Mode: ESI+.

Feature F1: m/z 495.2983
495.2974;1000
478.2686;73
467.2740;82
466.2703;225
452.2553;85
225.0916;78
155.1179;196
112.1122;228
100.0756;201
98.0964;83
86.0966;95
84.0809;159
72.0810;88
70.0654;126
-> Peaks explained: 466.2703 C27H36N3O4+, 112.1122 C7H14N+. Likely formula C28H38N4O4 ([M+H]+, ion C28H39N4O4+). RT 2.1 min.
Structure candidates for C28H38N4O4 [M+H]+, most likely first: 17% O=C1CC2NCCCNCCCCN(CCCN1)C(=O)CCc1ccc(O)c(c1)Oc1ccc2cc1 (in silico); 3% O=C1CC2NCCCNCCCCN(CCCN1)C(=O)C(Cc1ccc(O)cc1)c1cc2ccc1O (in silico); 80% something else

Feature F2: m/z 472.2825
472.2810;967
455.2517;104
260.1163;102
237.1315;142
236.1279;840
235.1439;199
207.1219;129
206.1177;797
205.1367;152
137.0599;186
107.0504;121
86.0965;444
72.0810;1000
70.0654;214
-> Fragments: 236.1279 C13H18NO3+, 206.1177 C12H16NO2+, 72.0810 C4H10N+. Likely formula C26H37N3O5 ([M+H]+, ion C26H38N3O5+). RT 2.4 min.
Structure candidates for C26H37N3O5 [M+H]+, most likely first: 12% COc1cc(CCC(=O)NCCCN(CCCCN)C(=O)CCc2ccc(O)cc2)ccc1O (in silico); 5% COc1cc(CCC(=O)N(CCCCN)CCCNC(=O)CCc2ccc(O)cc2)ccc1O (in silico); 83% something else

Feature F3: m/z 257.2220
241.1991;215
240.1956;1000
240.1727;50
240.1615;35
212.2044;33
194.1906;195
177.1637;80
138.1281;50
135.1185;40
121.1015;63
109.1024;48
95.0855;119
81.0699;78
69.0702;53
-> Likely formula C14H28N2O2 ([M+H]+, ion C14H29N2O2+). RT 3.6 min.
Structure candidates, most likely first: 44% tetradecanediamide, NC(=O)CCCCCCCCCCCCC(N)=O as [M+H]+; 7% 13-cyanotridecanoic acid, N#CCCCCCCCCCCCCC(=O)O as [M+NH4]+; 49% something else

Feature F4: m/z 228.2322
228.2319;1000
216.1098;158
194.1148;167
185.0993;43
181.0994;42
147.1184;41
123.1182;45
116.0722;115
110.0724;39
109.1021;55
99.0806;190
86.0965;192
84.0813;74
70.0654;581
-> Composition C14H30NO+; not identified further. RT 2.4 min.

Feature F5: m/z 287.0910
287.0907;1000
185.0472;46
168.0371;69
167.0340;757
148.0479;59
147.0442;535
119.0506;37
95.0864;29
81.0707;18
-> Composition C16H15O5+; not identified further. May be an in-source fragment. RT 4.5 min.

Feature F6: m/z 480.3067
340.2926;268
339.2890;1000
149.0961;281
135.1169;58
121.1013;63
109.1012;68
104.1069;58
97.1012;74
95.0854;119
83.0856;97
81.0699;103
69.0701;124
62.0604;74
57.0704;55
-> Fragments: 339.2890 C21H39O3+, 149.0961 C10H13O+, 95.0854 C7H11+, 69.0701 C5H9+. Fragments are those of a lysophosphatidylethanolamine. Mass fits LPE 18:1, C23H46NO7P, as [M+H]+. RT 5.2 min.

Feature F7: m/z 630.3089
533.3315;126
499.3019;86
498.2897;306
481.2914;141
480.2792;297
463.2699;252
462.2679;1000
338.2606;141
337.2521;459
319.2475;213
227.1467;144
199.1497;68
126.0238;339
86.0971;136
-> Composition C26H52N3O10S2+; not identified further. This ion alone may not settle the call. RT 3.5 min.

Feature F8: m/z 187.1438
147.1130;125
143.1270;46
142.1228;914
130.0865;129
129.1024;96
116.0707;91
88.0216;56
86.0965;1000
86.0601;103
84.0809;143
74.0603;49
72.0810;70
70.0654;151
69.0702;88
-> Composition C9H19N2O2+; not identified further. Likely class: Carboxylic acids and derivatives. RT 0.5 min.

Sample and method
Organism or sample type: Mus musculus
Mass spectrometer: Q-Exactive
Study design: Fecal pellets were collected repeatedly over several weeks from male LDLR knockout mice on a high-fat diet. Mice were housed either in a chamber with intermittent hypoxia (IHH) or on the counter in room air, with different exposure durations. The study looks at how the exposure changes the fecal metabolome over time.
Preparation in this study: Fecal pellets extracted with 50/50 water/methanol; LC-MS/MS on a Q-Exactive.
Material: feces
Cage: 1
Genotype: LDLR knockout
Extract: 50/50 water/methanol
Treatment: intermittent hypoxia (IHH)
Setting: In chamber
Time: collection 16
Medium: high-fat diet
Latitude and longitude as deposited: 32.84 N, 117.26 W
Dose: 8 weeks
Project: Mouse Fecal Metabolites
